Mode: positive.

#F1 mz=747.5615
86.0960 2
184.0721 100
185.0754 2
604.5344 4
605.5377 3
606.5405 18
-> The ion is C40H80N2O8P+. This ion alone may not settle the call. Estimated probability 0.95. It comes off at 11.6 min. Collision energy 27.

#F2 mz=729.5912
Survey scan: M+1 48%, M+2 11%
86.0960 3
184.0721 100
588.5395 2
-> [M+H]+ of SM 36:2;O2, C41H81N2O6P. Estimated probability 0.97. It comes off at 11.7 min. Collision energy 27.

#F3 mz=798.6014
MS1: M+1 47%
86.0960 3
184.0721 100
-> Best ion formula, uncertain: C45H85NO8P+. It comes off at 11.7 min. Collision energy 27.

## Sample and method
Organism or sample type: Helicoverpa armigera
Instrument: Thermo Fusion Tribrid Orbitrap
Time: early response (0.5-6 h)
Material: whole larvae
Treatment: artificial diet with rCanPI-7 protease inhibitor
Medium: artificial diet
Method: positive mode
Run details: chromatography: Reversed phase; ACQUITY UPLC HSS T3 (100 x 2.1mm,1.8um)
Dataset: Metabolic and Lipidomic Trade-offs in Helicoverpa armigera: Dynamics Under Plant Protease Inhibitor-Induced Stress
